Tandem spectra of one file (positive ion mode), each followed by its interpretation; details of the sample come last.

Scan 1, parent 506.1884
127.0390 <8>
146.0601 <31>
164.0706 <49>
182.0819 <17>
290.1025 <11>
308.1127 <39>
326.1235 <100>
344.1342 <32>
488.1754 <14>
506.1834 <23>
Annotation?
C21H32NO13+; most likely C21H31NO13 as [M+H]+. No structure assigned. Retention 116 s.
Peak assignments: 146.0601 C9H8NO+; 164.0706 C9H10NO2+; 182.0819 C9H12NO3+; 308.1127 C15H18NO6+; 326.1235 C15H20NO7+; 344.1342 C15H22NO8+; 488.1754 C21H30NO12+; 506.1834 C21H32NO13+ precursor

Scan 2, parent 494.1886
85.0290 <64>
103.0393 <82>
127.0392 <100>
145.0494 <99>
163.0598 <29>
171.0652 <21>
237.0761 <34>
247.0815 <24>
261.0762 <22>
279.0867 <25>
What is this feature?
C20H32NO13+; most likely C20H28O13 as [M+NH4]+. No structure assigned. Retention 210 s.
Peak assignments: 85.0290 C4H5O2+; 103.0393 C4H7O3+; 163.0598 C6H11O5+; 171.0652 C8H11O4+; 237.0761 C12H13O5+; 247.0815 C10H15O7+; 261.0762 C14H13O5+

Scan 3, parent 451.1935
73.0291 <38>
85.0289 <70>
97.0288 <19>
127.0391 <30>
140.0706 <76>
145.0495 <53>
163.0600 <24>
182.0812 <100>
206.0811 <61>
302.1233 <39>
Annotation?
C18H31N2O11+; most likely C18H27NO11 as [M+NH4]+. No structure assigned. Retention 211 s.
Peak assignments: 73.0291 C3H5O2+; 85.0289 C4H5O2+; 97.0288 C5H5O2+; 140.0706 C7H10NO2+; 163.0600 C6H11O5+; 182.0812 C9H12NO3+; 206.0811 C11H12NO3+; 302.1233 C13H20NO7+

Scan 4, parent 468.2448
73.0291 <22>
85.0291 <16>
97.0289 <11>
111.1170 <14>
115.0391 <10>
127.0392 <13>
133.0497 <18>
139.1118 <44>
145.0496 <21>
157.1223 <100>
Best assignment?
C20H38NO11+; most likely C20H34O11 as [M+NH4]+. No structure assigned. Retention 226 s.
Peak assignments: 73.0291 C3H5O2+; 85.0291 C4H5O2+; 97.0289 C5H5O2+; 111.1170 C8H15+; 115.0391 C5H7O3+; 133.0497 C5H9O4+; 139.1118 C9H15O+; 157.1223 C9H17O2+

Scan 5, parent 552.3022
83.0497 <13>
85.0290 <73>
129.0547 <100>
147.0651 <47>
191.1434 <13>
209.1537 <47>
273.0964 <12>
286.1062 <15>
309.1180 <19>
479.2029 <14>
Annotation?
C25H46NO12+; most likely C25H42O12 as [M+NH4]+. No structure assigned. Retention 233 s.
Peak assignments: 83.0497 C5H7O+; 85.0290 C4H5O2+; 129.0547 C6H9O3+; 147.0651 C6H11O4+; 191.1434 C13H19O+; 209.1537 C13H21O2+; 273.0964 C12H17O7+; 286.1062 C16H16NO4+; 309.1180 C12H21O9+

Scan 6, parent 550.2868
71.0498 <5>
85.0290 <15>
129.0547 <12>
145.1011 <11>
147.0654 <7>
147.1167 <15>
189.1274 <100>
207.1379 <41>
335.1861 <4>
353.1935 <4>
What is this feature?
C25H44NO12+; most likely C25H40O12 as [M+NH4]+. No structure assigned. Retention 234 s.
Peak assignments: 71.0498 C4H7O+; 85.0290 C4H5O2+; 129.0547 C6H9O3+; 145.1011 C11H13+; 147.0654 C6H11O4+; 147.1167 C11H15+; 189.1274 C13H17O+; 207.1379 C13H19O2+

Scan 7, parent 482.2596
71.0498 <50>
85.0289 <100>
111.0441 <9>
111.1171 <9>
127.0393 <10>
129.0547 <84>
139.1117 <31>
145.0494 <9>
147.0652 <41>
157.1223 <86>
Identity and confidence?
C21H40NO11+; most likely C21H36O11 as [M+NH4]+. No structure assigned. Retention 235 s.
Peak assignments: 71.0498 C4H7O+; 85.0289 C4H5O2+; 111.0441 C6H7O2+; 111.1171 C8H15+; 129.0547 C6H9O3+; 139.1117 C9H15O+; 147.0652 C6H11O4+; 157.1223 C9H17O2+

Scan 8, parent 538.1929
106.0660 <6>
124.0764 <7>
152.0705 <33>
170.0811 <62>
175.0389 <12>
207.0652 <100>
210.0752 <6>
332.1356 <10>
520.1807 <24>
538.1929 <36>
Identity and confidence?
Composition C25H32NO12+; not identified further. Retention 235 s.
Peak assignments: 106.0660 C7H8N+; 124.0764 C7H10NO+; 152.0705 C8H10NO2+; 170.0811 C8H12NO3+; 175.0389 C10H7O3+; 207.0652 C11H11O4+; 210.0752 C10H12NO4+; 332.1356 C14H22NO8+; 520.1807 C25H30NO11+; 538.1929 C25H32NO12+ precursor

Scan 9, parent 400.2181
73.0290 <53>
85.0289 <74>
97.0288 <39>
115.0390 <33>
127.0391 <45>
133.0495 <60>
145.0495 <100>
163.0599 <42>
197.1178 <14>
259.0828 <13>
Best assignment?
C16H34NO10+; most likely C16H30O10 as [M+NH4]+. No structure assigned. Likely class: Fatty Acyls. Retention 239 s.
Peak assignments: 73.0290 C3H5O2+; 85.0289 C4H5O2+; 97.0288 C5H5O2+; 115.0390 C5H7O3+; 133.0495 C5H9O4+; 163.0599 C6H11O5+; 197.1178 C11H17O3+
Chance of each structure for C16H30O10 [M+NH4]+: 0.10 CC(C)CCOC1OC(COC2OCC(O)C(O)C2O)C(O)C(O)C1O; 0.08 CCCCCOC1OC(COC2OCC(O)C(O)C2O)C(O)C(O)C1O (in silico); 0.82 none of these

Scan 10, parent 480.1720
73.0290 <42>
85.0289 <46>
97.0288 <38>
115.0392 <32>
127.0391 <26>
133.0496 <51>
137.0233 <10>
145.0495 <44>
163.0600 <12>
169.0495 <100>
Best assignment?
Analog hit: Gaultherin | COC(=O)c1ccccc1OC1OC(COC2OCC(O)C(O)C2O)C(O)C(O)C1O | [M+NH4]+ | delta +15.9949 | +O. 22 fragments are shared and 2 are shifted. That gives C19H26O13 ([M+NH4]+). Probably an extra oxygen (hydroxylated or oxidized form); the site is not known. Retention 239 s.
Peak assignments: 73.0290 C3H5O2+; 85.0289 C4H5O2+; 97.0288 C5H5O2+; 115.0392 C5H7O3+; 133.0496 C5H9O4+; 137.0233 C7H5O3+; 163.0600 C6H11O5+; 169.0495 C8H9O4+

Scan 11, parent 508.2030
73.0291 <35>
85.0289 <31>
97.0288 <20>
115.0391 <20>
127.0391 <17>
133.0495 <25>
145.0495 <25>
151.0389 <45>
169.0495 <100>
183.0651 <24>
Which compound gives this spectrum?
C21H34NO13+; most likely C21H30O13 as [M+NH4]+. No structure assigned. Retention 240 s.
Peak assignments: 73.0291 C3H5O2+; 85.0289 C4H5O2+; 97.0288 C5H5O2+; 115.0391 C5H7O3+; 133.0495 C5H9O4+; 151.0389 C8H7O3+; 169.0495 C8H9O4+; 183.0651 C9H11O4+
Chance of each structure for C21H30O13 [M+NH4]+: 0.08 CCOC(=O)c1ccc(OC)cc1OC1OC(COC2OCC(O)C(O)C2O)C(O)C(O)C1O (in silico); 0.03 COC(=O)c1c(C)cc(OC)cc1OC1OC(COC2OCC(O)C(O)C2O)C(O)C(O)C1O; 0.89 none of these

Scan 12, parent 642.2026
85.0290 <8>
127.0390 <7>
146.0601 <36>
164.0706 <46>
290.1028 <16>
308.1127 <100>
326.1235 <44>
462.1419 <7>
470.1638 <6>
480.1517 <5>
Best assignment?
Best ion formula, uncertain: C28H36NO16+. Retention 244 s.
Peak assignments: 85.0290 C4H5O2+; 164.0706 C9H10NO2+; 290.1028 C15H16NO5+; 308.1127 C15H18NO6+; 326.1235 C15H20NO7+; 462.1419 C22H24NO10+; 480.1517 C22H26NO11+

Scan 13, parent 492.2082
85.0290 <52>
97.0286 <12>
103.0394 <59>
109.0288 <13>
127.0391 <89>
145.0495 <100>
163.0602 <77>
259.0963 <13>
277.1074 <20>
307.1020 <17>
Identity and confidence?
C21H34NO12+; most likely C21H30O12 as [M+NH4]+. No structure assigned. Retention 248 s.
Peak assignments: 85.0290 C4H5O2+; 97.0286 C5H5O2+; 103.0394 C4H7O3+; 109.0288 C6H5O2+; 163.0602 C6H11O5+; 259.0963 C15H15O4+; 307.1020 C12H19O9+

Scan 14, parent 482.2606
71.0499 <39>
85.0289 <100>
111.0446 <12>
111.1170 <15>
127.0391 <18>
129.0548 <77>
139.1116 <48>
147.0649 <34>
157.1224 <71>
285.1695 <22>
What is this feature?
C21H40NO11+; most likely C21H36O11 as [M+NH4]+. No structure assigned. Retention 257 s.
Peak assignments: 71.0499 C4H7O+; 85.0289 C4H5O2+; 111.0446 C6H7O2+; 111.1170 C8H15+; 129.0548 C6H9O3+; 139.1116 C9H15O+; 147.0649 C6H11O4+; 157.1224 C9H17O2+; 285.1695 C15H25O5+

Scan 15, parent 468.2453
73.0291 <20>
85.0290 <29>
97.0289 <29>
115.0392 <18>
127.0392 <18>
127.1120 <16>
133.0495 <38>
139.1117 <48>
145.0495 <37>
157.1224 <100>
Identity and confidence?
C20H38NO11+; most likely C20H34O11 as [M+NH4]+. No structure assigned. Retention 257 s.
Peak assignments: 73.0291 C3H5O2+; 85.0290 C4H5O2+; 97.0289 C5H5O2+; 115.0392 C5H7O3+; 127.1120 C8H15O+; 133.0495 C5H9O4+; 139.1117 C9H15O+; 157.1224 C9H17O2+

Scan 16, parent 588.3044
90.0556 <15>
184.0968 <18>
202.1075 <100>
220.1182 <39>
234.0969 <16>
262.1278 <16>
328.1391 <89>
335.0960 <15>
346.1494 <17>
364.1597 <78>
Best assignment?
Composition C28H46NO12+; not identified further. Retention 263 s.
Peak assignments: 90.0556 C3H8NO2+; 184.0968 C9H14NO3+; 202.1075 C9H16NO4+; 220.1182 C9H18NO5+; 234.0969 C9H16NO6+; 262.1278 C11H20NO6+; 328.1391 C15H22NO7+; 335.0960 C13H19O10+; 346.1494 C15H24NO8+; 364.1597 C15H26NO9+

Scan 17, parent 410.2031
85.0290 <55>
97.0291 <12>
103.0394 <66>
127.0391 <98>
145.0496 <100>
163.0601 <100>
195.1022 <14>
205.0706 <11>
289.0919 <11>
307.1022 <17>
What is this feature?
C17H32NO10+; most likely C17H28O10 as [M+NH4]+. No structure assigned. Likely class: Saccharolipids. Retention 265 s.
Peak assignments: 85.0290 C4H5O2+; 97.0291 C5H5O2+; 103.0394 C4H7O3+; 163.0601 C6H11O5+; 195.1022 C11H15O3+; 205.0706 C8H13O6+; 307.1022 C12H19O9+
Chance of each structure for C17H28O10 [M+NH4]+: 0.17 C=C(C)CCOC1OC(COC(=O)CC(C)(O)CC(=O)O)C(O)C(O)C1O (in silico); 0.83 none of these

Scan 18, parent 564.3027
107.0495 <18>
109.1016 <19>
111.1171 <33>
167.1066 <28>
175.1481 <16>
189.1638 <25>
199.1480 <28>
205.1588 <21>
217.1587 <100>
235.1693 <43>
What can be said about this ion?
C26H46NO12+; most likely C26H42O12 as [M+NH4]+. No structure assigned. Retention 266 s.
Peak assignments: 107.0495 C7H7O+; 109.1016 C8H13+; 111.1171 C8H15+; 167.1066 C10H15O2+; 175.1481 C13H19+; 189.1638 C14H21+; 199.1480 C15H19+; 205.1588 C14H21O+; 217.1587 C15H21O+; 235.1693 C15H23O2+

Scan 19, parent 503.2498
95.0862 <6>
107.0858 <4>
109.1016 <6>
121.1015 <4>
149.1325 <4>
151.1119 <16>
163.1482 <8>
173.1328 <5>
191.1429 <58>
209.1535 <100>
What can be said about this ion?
Composition C24H39O11+; not identified further. Likely class: Fatty Acyls. Retention 269 s.
Peak assignments: 95.0862 C7H11+; 109.1016 C8H13+; 121.1015 C9H13+; 149.1325 C11H17+; 151.1119 C10H15O+; 163.1482 C12H19+; 173.1328 C13H17+; 191.1429 C13H19O+; 209.1535 C13H21O2+

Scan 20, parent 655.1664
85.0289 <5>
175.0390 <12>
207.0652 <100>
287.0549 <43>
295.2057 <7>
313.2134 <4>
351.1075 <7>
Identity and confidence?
Composition C32H31O15+; not identified further. Retention 277 s.
Peak assignments: 85.0289 C4H5O2+; 175.0390 C10H7O3+; 207.0652 C11H11O4+; 287.0549 C15H11O6+; 351.1075 C17H19O8+

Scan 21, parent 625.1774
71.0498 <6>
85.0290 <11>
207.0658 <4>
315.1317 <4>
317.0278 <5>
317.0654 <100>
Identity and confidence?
Composition C28H33O16+; not identified further. Likely class: Flavonoids. Retention 278 s.
Peak assignments: 71.0498 C4H7O+; 85.0290 C4H5O2+; 317.0654 C16H13O7+

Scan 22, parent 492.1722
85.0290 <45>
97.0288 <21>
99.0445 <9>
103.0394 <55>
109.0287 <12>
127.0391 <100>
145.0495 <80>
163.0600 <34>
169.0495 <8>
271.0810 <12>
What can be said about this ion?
C20H30NO13+; most likely C20H26O13 as [M+NH4]+. No structure assigned. Retention 286 s.
Peak assignments: 85.0290 C4H5O2+; 97.0288 C5H5O2+; 99.0445 C5H7O2+; 103.0394 C4H7O3+; 109.0287 C6H5O2+; 163.0600 C6H11O5+; 169.0495 C8H9O4+; 271.0810 C12H15O7+

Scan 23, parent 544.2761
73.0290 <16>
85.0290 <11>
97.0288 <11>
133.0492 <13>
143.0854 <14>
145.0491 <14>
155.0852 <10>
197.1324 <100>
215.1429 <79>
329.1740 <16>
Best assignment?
C26H42NO11+; most likely C26H38O11 as [M+NH4]+. No structure assigned. Likely class: Prenol lipids. Retention 289 s.
Peak assignments: 73.0290 C3H5O2+; 85.0290 C4H5O2+; 97.0288 C5H5O2+; 133.0492 C5H9O4+; 143.0854 C11H11+; 155.0852 C12H11+; 197.1324 C15H17+; 215.1429 C15H19O+

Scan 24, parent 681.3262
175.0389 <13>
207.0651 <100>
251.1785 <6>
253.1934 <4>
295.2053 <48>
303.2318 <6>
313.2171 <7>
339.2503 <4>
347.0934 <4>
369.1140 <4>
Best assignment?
Unassigned. Retention 291 s.

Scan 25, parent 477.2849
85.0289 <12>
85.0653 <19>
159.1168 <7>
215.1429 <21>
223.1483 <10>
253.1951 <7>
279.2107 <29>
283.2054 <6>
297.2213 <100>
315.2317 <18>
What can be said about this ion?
Composition C27H41O7+; not identified further. Likely class: Steroids and steroid derivatives. Retention 301 s.
Peak assignments: 85.0289 C4H5O2+; 85.0653 C5H9O+; 159.1168 C12H15+; 215.1429 C15H19O+; 223.1483 C17H19+; 253.1951 C19H25+; 279.2107 C21H27+; 283.2054 C20H27O+; 297.2213 C21H29O+; 315.2317 C21H31O2+

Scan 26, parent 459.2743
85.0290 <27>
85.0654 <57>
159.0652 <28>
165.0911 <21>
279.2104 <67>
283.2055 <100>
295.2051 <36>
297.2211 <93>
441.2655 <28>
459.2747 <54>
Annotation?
Best ion formula, uncertain: C27H39O6+. Likely class: Steroids and steroid derivatives. Retention 301 s.
Peak assignments: 85.0290 C4H5O2+; 85.0654 C5H9O+; 159.0652 C7H11O4+; 165.0911 C10H13O2+; 279.2104 C21H27+; 283.2055 C20H27O+; 295.2051 C21H27O+; 297.2211 C21H29O+; 441.2655 C27H37O5+; 459.2747 C27H39O6+ precursor

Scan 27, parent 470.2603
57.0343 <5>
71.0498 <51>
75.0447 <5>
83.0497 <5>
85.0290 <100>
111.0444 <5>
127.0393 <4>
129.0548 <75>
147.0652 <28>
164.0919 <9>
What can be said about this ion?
C20H40NO11+; most likely C20H36O11 as [M+NH4]+. No structure assigned. Likely class: Fatty Acyls. Retention 303 s.
Peak assignments: 57.0343 C3H5O+; 71.0498 C4H7O+; 75.0447 C3H7O2+; 83.0497 C5H7O+; 85.0290 C4H5O2+; 111.0444 C6H7O2+; 129.0548 C6H9O3+; 147.0652 C6H11O4+; 164.0919 C6H14NO4+

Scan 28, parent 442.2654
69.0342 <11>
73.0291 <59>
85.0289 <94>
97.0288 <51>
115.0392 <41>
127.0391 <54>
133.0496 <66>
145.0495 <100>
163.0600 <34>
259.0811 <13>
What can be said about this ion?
C19H36O10, seen as [M+NH4]+. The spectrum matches 2-octoxy-6-[[(2S,3R,4S,5R)-3,4,5-trihydroxyoxan-2-yl]oxymethyl]oxane-3,4,5-triol, CCCCCCCCOC1OC(COC2OCC(O)C(O)C2O)C(O)C(O)C1O (MSI level 2). A positional isomer or stereoisomer could give the same spectrum. Compound class: Lipids and lipid-like molecules / Fatty Acyls. Retention 308 s.
Peak assignments: 69.0342 C4H5O+; 73.0291 C3H5O2+; 85.0289 C4H5O2+; 97.0288 C5H5O2+; 115.0392 C5H7O3+; 133.0496 C5H9O4+; 163.0600 C6H11O5+

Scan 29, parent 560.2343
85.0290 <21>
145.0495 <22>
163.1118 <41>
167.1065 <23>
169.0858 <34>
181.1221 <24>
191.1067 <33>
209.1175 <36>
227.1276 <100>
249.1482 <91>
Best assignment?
C25H38NO13+; most likely C25H34O13 as [M+NH4]+. No structure assigned. Retention 318 s.
Peak assignments: 85.0290 C4H5O2+; 163.1118 C11H15O+; 167.1065 C10H15O2+; 169.0858 C9H13O3+; 181.1221 C11H17O2+; 191.1067 C12H15O2+; 209.1175 C12H17O3+; 227.1276 C12H19O4+; 249.1482 C15H21O3+

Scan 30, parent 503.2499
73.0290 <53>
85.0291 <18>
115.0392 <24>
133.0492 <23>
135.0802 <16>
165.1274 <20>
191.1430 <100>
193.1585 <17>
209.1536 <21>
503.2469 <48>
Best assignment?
Composition C24H39O11+; not identified further. Retention 325 s.
Peak assignments: 73.0290 C3H5O2+; 85.0291 C4H5O2+; 115.0392 C5H7O3+; 133.0492 C5H9O4+; 135.0802 C9H11O+; 165.1274 C11H17O+; 191.1430 C13H19O+; 193.1585 C13H21O+; 209.1536 C13H21O2+; 503.2469 C24H39O11+ precursor

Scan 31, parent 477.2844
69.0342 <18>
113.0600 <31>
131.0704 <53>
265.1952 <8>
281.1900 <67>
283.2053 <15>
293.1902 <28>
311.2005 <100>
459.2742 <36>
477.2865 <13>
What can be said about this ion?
Best ion formula, uncertain: C27H41O7+. Retention 332 s.
Peak assignments: 69.0342 C4H5O+; 113.0600 C6H9O2+; 131.0704 C6H11O3+; 265.1952 C20H25+; 281.1900 C20H25O+; 283.2053 C20H27O+; 311.2005 C21H27O2+; 459.2742 C27H39O6+; 477.2865 C27H41O7+ precursor

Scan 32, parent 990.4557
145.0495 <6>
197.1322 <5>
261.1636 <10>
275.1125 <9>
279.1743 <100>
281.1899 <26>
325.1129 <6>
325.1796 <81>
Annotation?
Unassigned. Retention 333 s.

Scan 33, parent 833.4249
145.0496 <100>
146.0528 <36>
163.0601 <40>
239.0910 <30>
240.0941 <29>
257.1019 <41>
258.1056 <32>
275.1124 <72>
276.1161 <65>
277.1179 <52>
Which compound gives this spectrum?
Not annotated. Retention 346 s.

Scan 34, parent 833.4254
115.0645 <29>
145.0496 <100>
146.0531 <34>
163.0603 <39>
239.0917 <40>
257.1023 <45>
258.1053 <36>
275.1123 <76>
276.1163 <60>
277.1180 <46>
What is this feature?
Unknown. Retention 348 s.

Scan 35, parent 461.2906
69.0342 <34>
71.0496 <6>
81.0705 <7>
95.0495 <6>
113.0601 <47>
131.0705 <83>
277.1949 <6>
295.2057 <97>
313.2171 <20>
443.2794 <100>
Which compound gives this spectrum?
Composition C27H41O6+; not identified further. Retention 353 s.
Peak assignments: 69.0342 C4H5O+; 71.0496 C4H7O+; 81.0705 C6H9+; 95.0495 C6H7O+; 113.0601 C6H9O2+; 131.0705 C6H11O3+; 295.2057 C21H27O+; 313.2171 C21H29O2+; 443.2794 C27H39O5+

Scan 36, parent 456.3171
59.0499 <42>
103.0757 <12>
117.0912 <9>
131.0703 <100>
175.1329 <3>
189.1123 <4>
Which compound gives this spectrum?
C21H46NO9+; most likely C21H42O9 as [M+NH4]+. No structure assigned. Retention 375 s.
Peak assignments: 59.0499 C3H7O+; 103.0757 C5H11O2+; 117.0912 C6H13O2+; 131.0703 C6H11O3+; 189.1123 C9H17O4+
Chance of each structure for C21H42O9 [M+NH4]+: 0.15 CC(O)COC(C)COC(C)COC(C)COC(C)COC(C)COC(C)C(=O)O (in silico); 0.05 CC(O)COC(C)COC(C)COC(C)COC(C)COC(C)COCCC(=O)O; 0.80 none of these

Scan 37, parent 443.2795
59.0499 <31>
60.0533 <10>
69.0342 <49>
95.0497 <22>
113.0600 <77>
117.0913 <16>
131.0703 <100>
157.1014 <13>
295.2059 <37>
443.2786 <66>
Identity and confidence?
Composition C27H39O5+; not identified further. Likely class: Steroids and steroid derivatives. Retention 375 s.
Peak assignments: 59.0499 C3H7O+; 69.0342 C4H5O+; 95.0497 C6H7O+; 113.0600 C6H9O2+; 117.0913 C6H13O2+; 131.0703 C6H11O3+; 157.1014 C12H13+; 295.2059 C21H27O+; 443.2786 C27H39O5+ precursor

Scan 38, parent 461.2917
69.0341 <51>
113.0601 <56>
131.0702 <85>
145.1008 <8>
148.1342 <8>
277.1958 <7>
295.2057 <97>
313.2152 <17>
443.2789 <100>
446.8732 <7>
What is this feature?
Composition C27H41O6+; not identified further. Likely class: Steroids and steroid derivatives. Retention 390 s.
Peak assignments: 69.0341 C4H5O+; 113.0601 C6H9O2+; 131.0702 C6H11O3+; 145.1008 C11H13+; 295.2057 C21H27O+; 313.2152 C21H29O2+; 443.2789 C27H39O5+

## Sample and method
Organism or sample type: Huernia zebrina
Mass spectrometer: Orbitrap Fusion
Study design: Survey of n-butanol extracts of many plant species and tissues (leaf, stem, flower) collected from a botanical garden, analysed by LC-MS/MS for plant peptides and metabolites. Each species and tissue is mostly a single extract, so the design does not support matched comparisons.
Setting: botanical garden, adult live plants
Material: leaf
Project: UM Matthaei botanical garden & Herbarium
